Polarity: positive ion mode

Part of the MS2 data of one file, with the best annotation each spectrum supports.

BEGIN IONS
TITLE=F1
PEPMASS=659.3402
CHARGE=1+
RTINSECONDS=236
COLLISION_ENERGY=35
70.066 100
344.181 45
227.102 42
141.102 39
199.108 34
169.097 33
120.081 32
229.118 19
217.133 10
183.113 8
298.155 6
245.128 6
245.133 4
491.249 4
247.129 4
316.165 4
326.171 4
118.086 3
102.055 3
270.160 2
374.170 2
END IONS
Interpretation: Likely formula C32H46N6O9 ([M+H]+, ion C32H47N6O9+). Class: Carboxylic acids and derivatives.
Fragment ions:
  70.066 C4H8N+
  120.081 C8H10N+
  141.102 C7H13N2O+
  169.097 C8H13N2O2+
  183.113 C9H15N2O2+
  199.108 C9H15N2O3+
  217.133 C13H17N2O+
  227.102 C10H15N2O4+
  229.118 C10H17N2O4+
  245.133 C19H17+
  247.129 C10H19N2O5+
  298.155 C17H20N3O2+
  316.165 C17H22N3O3+
  344.181 C15H26N3O6+
  491.249 C24H35N4O7+ (C8H12N2O2 lost)
Candidates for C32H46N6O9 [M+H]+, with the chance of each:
  CC(N)C(=O)N1CCCC1C(=O)NC(Cc1ccccc1)C(=O)N1CCCC1C(=O)NC(CCC(=O)O)C(=O)NC(C(=O)O)C(C)C (in silico), p=0.24
  not listed, p=0.76

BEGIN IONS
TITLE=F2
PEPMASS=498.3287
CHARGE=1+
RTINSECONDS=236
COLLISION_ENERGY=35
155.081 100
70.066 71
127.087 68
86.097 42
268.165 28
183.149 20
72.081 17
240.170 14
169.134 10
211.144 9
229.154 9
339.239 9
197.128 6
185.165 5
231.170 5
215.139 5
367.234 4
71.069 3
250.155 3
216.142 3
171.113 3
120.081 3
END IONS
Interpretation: Likely formula C24H43N5O6 ([M+H]+, ion C24H44N5O6+). Class: Polypeptides.
Fragment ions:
  70.066 C4H8N+
  72.081 C4H10N+
  86.097 C5H12N+
  127.087 C6H11N2O+
  155.081 C7H11N2O2+
  169.134 C9H17N2O+
  183.149 C10H19N2O+
  185.165 C10H21N2O+
  197.128 C10H17N2O2+
  211.144 C11H19N2O2+
  215.139 C10H19N2O3+
  229.154 C11H21N2O3+
  231.170 C11H23N2O3+
  240.170 C12H22N3O2+
  268.165 C13H22N3O3+
  339.239 C17H31N4O3+ (C7H13NO3 lost)

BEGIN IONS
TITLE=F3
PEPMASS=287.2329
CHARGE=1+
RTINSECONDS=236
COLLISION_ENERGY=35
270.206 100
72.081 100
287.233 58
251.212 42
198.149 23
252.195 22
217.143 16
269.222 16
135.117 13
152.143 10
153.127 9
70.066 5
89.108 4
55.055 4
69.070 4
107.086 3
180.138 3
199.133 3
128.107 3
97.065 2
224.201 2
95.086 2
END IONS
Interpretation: Likely formula C15H30N2O3 ([M+H]+, ion C15H31N2O3+). Class: Fatty Acyls.
Fragment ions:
  70.066 C4H8N+
  72.081 C4H10N+
  135.117 C10H15+ (C5H16N2O3 lost)
  152.143 C10H18N+ (C5H13NO3 lost)
  153.127 C10H17O+ (C5H14N2O2 lost)
  198.149 C11H20NO2+ (C4H11NO lost)
  251.212 C15H27N2O+ (2 H2O lost)
  252.195 C15H26NO2+ (H2O + NH3 lost)
  269.222 C15H29N2O2+ (H2O lost)
  270.206 C15H28NO3+ (NH3 lost)
  287.233 precursor
Candidates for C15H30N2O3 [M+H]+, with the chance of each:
  NCCCCNC(=O)CCCCCCCCCC(=O)O (in silico), p=0.21
  not listed, p=0.79

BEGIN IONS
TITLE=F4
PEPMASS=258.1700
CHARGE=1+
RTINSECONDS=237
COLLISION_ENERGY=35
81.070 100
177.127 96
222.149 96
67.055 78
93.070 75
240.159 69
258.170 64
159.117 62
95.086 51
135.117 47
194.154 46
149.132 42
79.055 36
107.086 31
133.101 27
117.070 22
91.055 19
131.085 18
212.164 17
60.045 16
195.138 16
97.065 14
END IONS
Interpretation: Ion formula C13H24NO4+; adduct and structure open.
Fragment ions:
  60.045 C2H6NO+ (C11H18O3 lost)
  67.055 C5H7+ (C8H17NO4 lost)
  79.055 C6H7+ (C7H17NO4 lost)
  81.070 C6H9+ (C7H15NO4 lost)
  91.055 C7H7+ (C6H17NO4 lost)
  93.070 C7H9+ (C6H15NO4 lost)
  95.086 C7H11+ (C6H13NO4 lost)
  97.065 C6H9O+ (C7H15NO3 lost)
  107.086 C8H11+ (C5H13NO4 lost)
  117.070 C9H9+ (C4H15NO4 lost)
  131.085 C10H11+ (C3H13NO4 lost)
  133.101 C10H13+ (C3H11NO4 lost)
  135.117 C10H15+ (C3H9NO4 lost)
  149.132 C11H17+ (C2H7NO4 lost)
  159.117 C12H15+ (CH9NO4 lost)
  177.127 C12H17O+ (CH7NO3 lost)
  194.154 C12H20NO+ (CH2O2 + H2O lost)
  195.138 C12H19O2+ (CH5NO2 lost)
  212.164 C12H22NO2+ (CH2O2 lost)
  222.149 C13H20NO2+ (2 H2O lost)
  240.159 C13H22NO3+ (H2O lost)
  258.170 precursor

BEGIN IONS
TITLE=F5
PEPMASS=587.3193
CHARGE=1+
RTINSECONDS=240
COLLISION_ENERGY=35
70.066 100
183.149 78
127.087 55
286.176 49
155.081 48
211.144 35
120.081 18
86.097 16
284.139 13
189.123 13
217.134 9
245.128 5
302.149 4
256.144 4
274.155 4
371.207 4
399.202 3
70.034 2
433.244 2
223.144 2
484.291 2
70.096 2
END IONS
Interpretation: Likely formula C29H42N6O7 ([M+H]+, ion C29H43N6O7+). Class: Polypeptides.
Fragment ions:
  70.066 C4H8N+
  86.097 C5H12N+
  120.081 C8H10N+
  127.087 C6H11N2O+
  155.081 C7H11N2O2+
  183.149 C10H19N2O+
  189.123 C8H17N2O3+
  211.144 C11H19N2O2+
  217.134 C13H17N2O+
  245.128 C14H17N2O2+
  256.144 C15H18N3O+
  274.155 C15H20N3O2+
  284.139 C16H18N3O2+
  286.176 C13H24N3O4+
  302.149 C16H20N3O3+
Candidates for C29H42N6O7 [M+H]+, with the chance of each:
  CC(C)CC(NC(=O)C1CCCN1C(=O)C(Cc1ccccc1)NC(=O)C1CCCN1C(=O)CN)C(=O)NCC(=O)O (in silico), p=0.18
  not listed, p=0.82

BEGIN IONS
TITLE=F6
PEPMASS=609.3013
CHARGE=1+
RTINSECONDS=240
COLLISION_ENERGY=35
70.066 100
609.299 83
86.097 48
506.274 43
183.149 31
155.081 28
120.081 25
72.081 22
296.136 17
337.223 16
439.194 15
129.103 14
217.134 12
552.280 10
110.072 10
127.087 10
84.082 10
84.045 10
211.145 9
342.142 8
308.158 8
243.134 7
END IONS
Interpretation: Likely formula C29H42N6O7 ([M+Na]+, ion C29H42N6NaO7+). Class: Polypeptides. Another ion of the same compound would help confirm this.
Fragment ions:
  70.066 C4H8N+
  72.081 C4H10N+
  84.045 C4H6NO+
  84.082 C5H10N+
  86.097 C5H12N+
  110.072 C5H8N3+
  120.081 C8H10N+
  127.087 C6H11N2O+
  129.103 C6H13N2O+
  155.081 C7H11N2O2+
  183.149 C10H19N2O+
  211.145 C11H19N2O2+
  217.134 C13H17N2O+
  296.136 C12H18N5O4+
  506.274 C26H37N5NaO4+ (C3H5NO3 lost)
  552.280 C27H39N5NaO6+ (C2H3NO lost)
  609.299 precursor

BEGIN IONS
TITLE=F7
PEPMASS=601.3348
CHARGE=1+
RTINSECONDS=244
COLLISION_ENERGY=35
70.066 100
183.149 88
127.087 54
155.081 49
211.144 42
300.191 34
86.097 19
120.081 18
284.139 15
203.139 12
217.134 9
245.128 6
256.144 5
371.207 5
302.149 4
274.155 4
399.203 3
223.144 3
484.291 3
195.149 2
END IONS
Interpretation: Likely formula C30H44N6O7 ([M+H]+, ion C30H45N6O7+). Class: Polypeptides.
Fragment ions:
  70.066 C4H8N+
  86.097 C5H12N+
  120.081 C8H10N+
  127.087 C6H11N2O+
  155.081 C7H11N2O2+
  183.149 C10H19N2O+
  203.139 C9H19N2O3+
  211.144 C11H19N2O2+
  217.134 C13H17N2O+
  245.128 C14H17N2O2+
  256.144 C15H18N3O+
  274.155 C15H20N3O2+
  284.139 C16H18N3O2+
  300.191 C14H26N3O4+
Candidates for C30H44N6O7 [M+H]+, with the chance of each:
  CC(C)CC(NC(=O)C1CCCN1C(=O)C(Cc1ccccc1)NC(=O)C1CCCN1C(=O)CN)C(=O)NC(C)C(=O)O (in silico), p=0.08
  CCC(C)C(NC(=O)C1CCCN1C(=O)C(Cc1ccccc1)NC(=O)C1CCCN1C(=O)CN)C(=O)NC(C)C(=O)O (in silico), p=0.04
  not listed, p=0.88

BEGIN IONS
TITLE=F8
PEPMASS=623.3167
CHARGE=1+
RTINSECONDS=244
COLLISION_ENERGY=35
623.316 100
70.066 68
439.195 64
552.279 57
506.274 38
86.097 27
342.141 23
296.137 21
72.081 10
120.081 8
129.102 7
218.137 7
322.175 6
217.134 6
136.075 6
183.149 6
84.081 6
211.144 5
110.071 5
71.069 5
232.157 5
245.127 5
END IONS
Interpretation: Likely formula C30H44N6O7 ([M+Na]+, ion C30H44N6NaO7+). Class: Polypeptides. Another ion of the same compound would help confirm this.
Fragment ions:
  70.066 C4H8N+
  72.081 C4H10N+
  84.081 C5H10N+
  86.097 C5H12N+
  110.071 C5H8N3+
  120.081 C8H10N+
  129.102 C6H13N2O+
  136.075 C8H10NO+
  183.149 C10H19N2O+
  211.144 C11H19N2O2+
  217.134 C13H17N2O+
  232.157 C12H18N5+
  296.137 C15H19N3NaO2+
  322.175 C14H25N3NaO4+
  342.141 C13H20N5O6+
  506.274 C26H37N5NaO4+ (C4H7NO3 lost)
  552.279 C27H39N5NaO6+ (C3H5NO lost)
  623.316 precursor

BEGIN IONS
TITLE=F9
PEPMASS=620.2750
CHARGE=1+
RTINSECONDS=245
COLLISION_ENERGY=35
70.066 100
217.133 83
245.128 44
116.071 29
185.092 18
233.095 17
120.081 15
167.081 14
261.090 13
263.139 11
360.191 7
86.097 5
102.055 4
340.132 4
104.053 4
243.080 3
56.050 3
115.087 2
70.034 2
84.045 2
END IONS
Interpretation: Likely formula C29H41N5O8S ([M+H]+, ion C29H42N5O8S+). Class: Polypeptides.
Fragment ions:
  70.066 C4H8N+
  86.097 C5H12N+
  102.055 C4H8NO2+
  116.071 C5H10NO2+
  120.081 C8H10N+
  167.081 C8H11N2O2+
  185.092 C8H13N2O3+
  217.133 C13H17N2O+
  233.095 C9H17N2O3S+
  245.128 C14H17N2O2+
  261.090 C10H17N2O4S+
  263.139 C14H19N2O3+
  360.191 C11H30N5O6S+
Candidates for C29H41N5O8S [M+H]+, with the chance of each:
  CSCCC(NC(=O)C(N)CCC(=O)O)C(=O)N1CCCC1C(=O)NC(Cc1ccccc1)C(=O)N1CCCC1C(=O)O (in silico), p=0.23
  not listed, p=0.77

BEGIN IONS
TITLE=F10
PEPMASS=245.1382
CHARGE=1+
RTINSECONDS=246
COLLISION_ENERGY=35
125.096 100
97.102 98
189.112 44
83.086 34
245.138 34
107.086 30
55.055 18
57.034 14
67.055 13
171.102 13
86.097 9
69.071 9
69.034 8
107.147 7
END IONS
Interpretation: Ion formula C12H21O5+; adduct and structure open.
Fragment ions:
  55.055 C4H7+ (C8H14O5 lost)
  57.034 C3H5O+ (C9H16O4 lost)
  67.055 C5H7+ (C7H14O5 lost)
  69.034 C4H5O+ (C8H16O4 lost)
  69.071 C5H9+ (C7H12O5 lost)
  83.086 C6H11+ (C6H10O5 lost)
  97.102 C7H13+ (C5H8O5 lost)
  107.086 C8H11+ (C4H10O5 lost)
  125.096 C8H13O+ (C4H8O4 lost)
  171.102 C9H15O3+ (C3H6O2 lost)
  189.112 C9H17O4+ (C3H4O lost)
  245.138 precursor

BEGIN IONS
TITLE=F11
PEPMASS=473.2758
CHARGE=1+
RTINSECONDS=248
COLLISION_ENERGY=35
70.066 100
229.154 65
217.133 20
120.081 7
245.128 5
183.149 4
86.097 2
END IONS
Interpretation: Ion formula C25H37N4O5+; adduct and structure open. Class: Polypeptides.
Fragment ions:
  70.066 C4H8N+
  120.081 C8H10N+
  183.149 C10H19N2O+
  217.133 C13H17N2O+
  229.154 C11H21N2O3+
  245.128 C14H17N2O2+

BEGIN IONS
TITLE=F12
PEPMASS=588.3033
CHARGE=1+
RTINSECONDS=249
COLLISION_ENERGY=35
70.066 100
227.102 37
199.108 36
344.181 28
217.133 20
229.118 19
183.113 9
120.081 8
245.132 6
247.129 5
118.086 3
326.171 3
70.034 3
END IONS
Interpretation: Likely formula C29H41N5O8 ([M+H]+, ion C29H42N5O8+). Class: Polypeptides.
Fragment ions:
  70.066 C4H8N+
  120.081 C8H10N+
  183.113 C9H15N2O2+
  199.108 C9H15N2O3+
  217.133 C13H17N2O+
  227.102 C10H15N2O4+
  229.118 C10H17N2O4+
  245.132 C19H17+
  247.129 C10H19N2O5+
  344.181 C15H26N3O6+
Candidates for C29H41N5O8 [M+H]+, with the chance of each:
  CC(C)C(NC(=O)C(CCC(=O)O)NC(=O)C1CCCN1C(=O)C(Cc1ccccc1)NC(=O)C1CCCN1)C(=O)O (in silico), p=0.17
  CC(C)C(NC(=O)C(CCC(=O)O)NC(=O)C1CCCN1C(=O)C1CCCN1C(=O)C(N)Cc1ccccc1)C(=O)O (in silico), p=0.05
  not listed, p=0.78

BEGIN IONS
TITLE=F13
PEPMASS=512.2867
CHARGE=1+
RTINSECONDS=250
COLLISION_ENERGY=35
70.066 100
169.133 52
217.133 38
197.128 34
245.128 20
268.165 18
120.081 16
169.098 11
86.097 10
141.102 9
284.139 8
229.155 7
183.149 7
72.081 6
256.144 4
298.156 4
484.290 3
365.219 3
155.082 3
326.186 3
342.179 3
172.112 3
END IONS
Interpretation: Likely formula C27H37N5O5 ([M+H]+, ion C27H38N5O5+). Class: Carboxylic acids and derivatives.
Fragment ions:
  70.066 C4H8N+
  72.081 C4H10N+
  86.097 C5H12N+
  120.081 C8H10N+
  141.102 C7H13N2O+
  169.098 C8H13N2O2+
  169.133 C9H17N2O+
  183.149 C10H19N2O+
  197.128 C10H17N2O2+
  217.133 C13H17N2O+
  229.155 C11H21N2O3+
  245.128 C14H17N2O2+
  268.165 C13H22N3O3+
  284.139 C16H18N3O2+
Candidates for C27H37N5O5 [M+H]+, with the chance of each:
  CC1NC(=O)C(C(C)C)NC(=O)C2CCCN2C(=O)C(Cc2ccccc2)NC(=O)C2CCCN2C1=O (in silico), p=0.15
  not listed, p=0.85

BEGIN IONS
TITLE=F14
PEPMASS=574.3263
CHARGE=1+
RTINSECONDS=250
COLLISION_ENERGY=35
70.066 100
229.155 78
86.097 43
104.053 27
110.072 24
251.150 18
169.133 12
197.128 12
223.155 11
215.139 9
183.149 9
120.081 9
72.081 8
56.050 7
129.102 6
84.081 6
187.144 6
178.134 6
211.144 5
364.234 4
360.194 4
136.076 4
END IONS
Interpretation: Likely formula C26H47N5O7S ([M+H]+, ion C26H48N5O7S+).
Fragment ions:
  56.050 C3H6N+
  70.066 C4H8N+
  72.081 C4H10N+
  84.081 C5H10N+
  86.097 C5H12N+
  104.053 C4H10NS+
  110.072 C5H8N3+
  120.081 C8H10N+
  129.102 C6H13N2O+
  169.133 C9H17N2O+
  178.134 C10H16N3+
  183.149 C10H19N2O+
  187.144 C9H19N2O2+
  197.128 C10H17N2O2+
  211.144 C11H19N2O2+
  215.139 C10H19N2O3+
  223.155 C11H19N4O+
  229.155 C11H21N2O3+

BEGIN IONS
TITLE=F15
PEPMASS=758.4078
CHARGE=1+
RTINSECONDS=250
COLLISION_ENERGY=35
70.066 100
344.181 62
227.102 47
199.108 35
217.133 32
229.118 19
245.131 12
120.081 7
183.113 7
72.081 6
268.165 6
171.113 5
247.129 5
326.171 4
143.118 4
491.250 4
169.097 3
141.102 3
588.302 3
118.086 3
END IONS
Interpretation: Likely formula C37H55N7O10 ([M+H]+, ion C37H56N7O10+). Class: Carboxylic acids and derivatives.
Fragment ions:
  70.066 C4H8N+
  72.081 C4H10N+
  120.081 C8H10N+
  171.113 C8H15N2O2+
  183.113 C9H15N2O2+
  199.108 C9H15N2O3+
  217.133 C13H17N2O+
  227.102 C10H15N2O4+
  229.118 C10H17N2O4+
  247.129 C10H19N2O5+
  268.165 C13H22N3O3+
  326.171 C15H24N3O5+
Candidates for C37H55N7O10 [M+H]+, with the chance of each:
  CC(NC(=O)C(N)C(C)C)C(=O)N1CCCC1C(=O)NC(Cc1ccccc1)C(=O)N1CCCC1C(=O)NC(CCC(=O)O)C(=O)NC(C(=O)O)C(C)C (in silico), p=0.19
  not listed, p=0.81

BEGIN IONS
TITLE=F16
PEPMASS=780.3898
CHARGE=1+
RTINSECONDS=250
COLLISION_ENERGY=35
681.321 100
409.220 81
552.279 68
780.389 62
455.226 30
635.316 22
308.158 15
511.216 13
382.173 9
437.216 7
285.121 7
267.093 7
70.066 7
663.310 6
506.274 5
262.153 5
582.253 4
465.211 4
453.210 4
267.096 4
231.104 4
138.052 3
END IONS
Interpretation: Likely formula C37H55N7O10 ([M+Na]+, ion C37H55N7NaO10+). Class: Carboxylic acids and derivatives.
Fragment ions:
  70.066 C4H8N+
  262.153 C12H21N3NaO2+
  285.121 C14H18N2NaO3+
  308.158 C13H23N3NaO4+
  382.173 C16H24N5O6+
  635.316 C31H44N6NaO7+ (C6H11NO3 lost)
  663.310 C32H44N6NaO8+ (C5H11NO2 lost)
  681.321 C32H46N6NaO9+ (C5H9NO lost)
  780.389 precursor
Candidates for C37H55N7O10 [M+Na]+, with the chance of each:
  CC(NC(=O)C(N)C(C)C)C(=O)N1CCCC1C(=O)NC(Cc1ccccc1)C(=O)N1CCCC1C(=O)NC(CCC(=O)O)C(=O)NC(C(=O)O)C(C)C (in silico), p=0.21
  not listed, p=0.79

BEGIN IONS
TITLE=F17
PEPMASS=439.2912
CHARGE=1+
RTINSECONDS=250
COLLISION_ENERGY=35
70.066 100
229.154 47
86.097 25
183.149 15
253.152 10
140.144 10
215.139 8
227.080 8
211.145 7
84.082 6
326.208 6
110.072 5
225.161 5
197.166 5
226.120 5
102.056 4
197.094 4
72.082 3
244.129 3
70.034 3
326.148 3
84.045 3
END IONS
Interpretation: Likely formula C22H38N4O5 ([M+H]+, ion C22H39N4O5+).
Fragment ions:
  70.066 C4H8N+
  84.082 C5H10N+
  86.097 C5H12N+
  102.056 C4H8NO2+
  110.072 C5H8N3+
  140.144 C9H18N+
  183.149 C10H19N2O+
  197.166 C11H21N2O+
  211.145 C11H19N2O2+
  215.139 C10H19N2O3+
  225.161 C12H21N2O2+
  226.120 C10H16N3O3+
  229.154 C11H21N2O3+
  253.152 C8H21N4O5+ (C14H18 lost)
  326.208 C16H28N3O4+ (C6H11NO lost)
Candidates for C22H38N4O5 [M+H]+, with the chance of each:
  CC(C)CC(N)C(=O)N1CCCC1C(=O)N1CCCC1C(=O)NC(CC(C)C)C(=O)O, p=0.04
  CCC(C)C(NC(=O)C1CCCN1C(=O)C1CCCN1C(=O)C(N)CC(C)C)C(=O)O (in silico), p=0.04
  CCC(C)C(N)C(=O)N1CCCC1C(=O)N1CCCC1C(=O)NC(C(=O)O)C(C)CC (in silico), p=0.03
  CCC(C)C(N)C(=O)N1CCCC1C(=O)N1CCCC1C(=O)NC(CC(C)C)C(=O)O (in silico), p=0.03
  not listed, p=0.86

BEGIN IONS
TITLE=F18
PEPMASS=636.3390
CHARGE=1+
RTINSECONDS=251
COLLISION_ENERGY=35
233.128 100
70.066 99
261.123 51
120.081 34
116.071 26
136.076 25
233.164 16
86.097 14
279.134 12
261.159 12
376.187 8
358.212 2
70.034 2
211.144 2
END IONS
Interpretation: Likely formula C34H45N5O7 ([M+H]+, ion C34H46N5O7+).
Fragment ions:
  70.066 C4H8N+
  86.097 C5H12N+
  116.071 C5H10NO2+
  120.081 C8H10N+
  136.076 C8H10NO+
  233.128 C13H17N2O2+
  233.164 C14H21N2O+
  261.123 C14H17N2O3+
  279.134 C14H19N2O4+
  376.187 C19H26N3O5+
Candidates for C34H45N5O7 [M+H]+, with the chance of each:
  CCC(C)C(NC(=O)C(N)Cc1ccccc1)C(=O)N1CCCC1C(=O)NC(Cc1ccc(O)cc1)C(=O)N1CCCC1C(=O)O (in silico), p=0.07
  CC(C)CC(NC(=O)C(N)Cc1ccccc1)C(=O)N1CCCC1C(=O)NC(Cc1ccc(O)cc1)C(=O)N1CCCC1C(=O)O (in silico), p=0.03
  not listed, p=0.90

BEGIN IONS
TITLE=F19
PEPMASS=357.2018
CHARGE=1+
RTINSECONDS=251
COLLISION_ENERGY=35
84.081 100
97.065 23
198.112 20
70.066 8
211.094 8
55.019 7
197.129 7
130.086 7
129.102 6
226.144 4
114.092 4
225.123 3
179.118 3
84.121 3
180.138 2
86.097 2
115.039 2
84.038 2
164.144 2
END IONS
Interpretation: Likely formula C17H28N2O6 ([M+H]+, ion C17H29N2O6+).
Fragment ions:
  55.019 C3H3O+
  70.066 C4H8N+
  84.081 C5H10N+
  97.065 C6H9O+
  129.102 C6H13N2O+
  130.086 C6H12NO2+
  197.129 C10H17N2O2+ (C7H12O4 lost)
  198.112 C10H16NO3+ (C7H13NO3 lost)

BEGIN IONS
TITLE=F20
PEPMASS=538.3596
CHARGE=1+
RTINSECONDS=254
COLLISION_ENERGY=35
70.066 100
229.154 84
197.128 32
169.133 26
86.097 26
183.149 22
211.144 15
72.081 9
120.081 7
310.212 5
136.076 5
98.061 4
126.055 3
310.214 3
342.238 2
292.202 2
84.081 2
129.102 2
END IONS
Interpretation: Likely formula C27H47N5O6 ([M+H]+, ion C27H48N5O6+). Class: Polypeptides.
Fragment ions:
  70.066 C4H8N+
  72.081 C4H10N+
  86.097 C5H12N+
  120.081 C8H10N+
  136.076 C8H10NO+
  169.133 C9H17N2O+
  183.149 C10H19N2O+
  197.128 C10H17N2O2+
  211.144 C11H19N2O2+
  229.154 C11H21N2O3+
  310.212 C16H28N3O3+
Candidates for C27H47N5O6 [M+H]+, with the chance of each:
  CCC(C)C(NC(=O)C1CCCN1C(=O)C(CC(C)C)NC(=O)C(NC(=O)C1CCCN1)C(C)C)C(=O)O (in silico), p=0.07
  CCC(C)C(N)C(=O)N1CCCC1C(=O)NC(C(=O)N1CCCC1C(=O)NC(CC(C)C)C(=O)O)C(C)C (in silico), p=0.03
  not listed, p=0.90

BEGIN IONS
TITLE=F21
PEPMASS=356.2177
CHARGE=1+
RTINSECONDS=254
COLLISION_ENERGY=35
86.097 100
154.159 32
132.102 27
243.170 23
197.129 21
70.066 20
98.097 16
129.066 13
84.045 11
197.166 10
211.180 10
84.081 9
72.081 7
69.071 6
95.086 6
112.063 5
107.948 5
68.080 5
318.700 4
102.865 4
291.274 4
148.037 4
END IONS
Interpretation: Ion formula C17H30N3O5+; adduct and structure open.
Fragment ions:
  69.071 C5H9+
  70.066 C4H8N+
  72.081 C4H10N+
  84.045 C4H6NO+
  84.081 C5H10N+
  86.097 C5H12N+
  95.086 C7H11+
  98.097 C6H12N+
  129.066 C5H9N2O2+
  132.102 C6H14NO2+
  154.159 C10H20N+
  197.129 C10H17N2O2+ (C7H13NO3 lost)
  197.166 C11H21N2O+ (C6H9NO4 lost)
  211.180 C12H23N2O+ (C5H7NO4 lost)

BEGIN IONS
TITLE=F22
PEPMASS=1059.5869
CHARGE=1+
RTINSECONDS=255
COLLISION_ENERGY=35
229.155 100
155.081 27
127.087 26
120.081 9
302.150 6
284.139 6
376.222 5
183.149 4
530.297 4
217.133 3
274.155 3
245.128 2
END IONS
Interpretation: Ion formula C54H79N10O12+; adduct and structure open. Class: Polypeptides.
Fragment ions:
  120.081 C8H10N+
  127.087 C6H11N2O+
  155.081 C7H11N2O2+
  229.155 C11H21N2O3+
  284.139 C16H18N3O2+
  302.150 C16H20N3O3+
Candidates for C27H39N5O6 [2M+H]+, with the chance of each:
  CCC(C)C(NC(=O)C1CCCN1C(=O)C(Cc1ccccc1)NC(=O)C1CCCN1C(=O)CN)C(=O)O, p=0.30
  CC(C)CC(NC(=O)C1CCCN1C(=O)C(Cc1ccccc1)NC(=O)C1CCCN1C(=O)CN)C(=O)O, p=0.21
  not listed, p=0.49

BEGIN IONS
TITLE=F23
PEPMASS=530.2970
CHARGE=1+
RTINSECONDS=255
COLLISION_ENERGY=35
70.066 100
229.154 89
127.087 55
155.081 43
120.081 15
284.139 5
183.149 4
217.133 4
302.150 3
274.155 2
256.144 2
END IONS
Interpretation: Ion formula C27H40N5O6+; adduct and structure open. Class: Polypeptides.
Fragment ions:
  70.066 C4H8N+
  120.081 C8H10N+
  127.087 C6H11N2O+
  155.081 C7H11N2O2+
  183.149 C10H19N2O+
  229.154 C11H21N2O3+
  284.139 C16H18N3O2+

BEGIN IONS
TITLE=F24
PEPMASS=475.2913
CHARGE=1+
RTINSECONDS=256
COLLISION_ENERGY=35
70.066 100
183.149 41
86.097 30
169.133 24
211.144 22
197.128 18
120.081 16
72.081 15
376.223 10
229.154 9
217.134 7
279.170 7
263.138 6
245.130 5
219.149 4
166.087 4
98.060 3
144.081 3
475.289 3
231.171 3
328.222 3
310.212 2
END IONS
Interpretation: Likely formula C25H38N4O5 ([M+H]+, ion C25H39N4O5+).
Fragment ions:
  70.066 C4H8N+
  72.081 C4H10N+
  86.097 C5H12N+
  120.081 C8H10N+
  169.133 C9H17N2O+
  183.149 C10H19N2O+
  197.128 C10H17N2O2+
  211.144 C11H19N2O2+
  217.134 C13H17N2O+
  229.154 C11H21N2O3+
  279.170 C15H23N2O3+ (C10H16N2O2 lost)
  376.223 C20H30N3O4+ (C5H9NO lost)
  475.289 precursor
Candidates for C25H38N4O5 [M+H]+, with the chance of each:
  CC(C)CC(NC(=O)C1CCCN1C(=O)C(N)C(C)C)C(=O)NC(Cc1ccccc1)C(=O)O (in silico), p=0.09
  CCC(C)C(NC(=O)C1CCCN1C(=O)C(N)C(C)C)C(=O)NC(Cc1ccccc1)C(=O)O (in silico), p=0.04
  not listed, p=0.87

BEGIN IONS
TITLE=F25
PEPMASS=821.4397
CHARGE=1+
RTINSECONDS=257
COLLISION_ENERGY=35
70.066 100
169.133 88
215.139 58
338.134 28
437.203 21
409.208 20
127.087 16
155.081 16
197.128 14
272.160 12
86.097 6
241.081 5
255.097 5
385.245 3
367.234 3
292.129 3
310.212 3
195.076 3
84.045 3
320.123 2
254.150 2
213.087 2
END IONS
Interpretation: Likely formula C38H60N8O12 ([M+H]+, ion C38H61N8O12+). Class: Polypeptides.
Fragment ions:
  70.066 C4H8N+
  86.097 C5H12N+
  127.087 C6H11N2O+
  155.081 C7H11N2O2+
  169.133 C9H17N2O+
  197.128 C10H17N2O2+
  215.139 C10H19N2O3+
  241.081 C10H13N2O5+
  255.097 C11H15N2O5+
  272.160 C12H22N3O4+
Candidates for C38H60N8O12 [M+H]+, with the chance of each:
  CC(C)CC(NC(=O)C(NC(=O)C1CCCN1C(=O)C(CCC(=O)O)NC(=O)C1CCC(=O)N1)C(C)C)C(=O)NCC(=O)N1CCCC1C(=O)NC(C(=O)O)C(C)C (in silico), p=0.19
  not listed, p=0.81
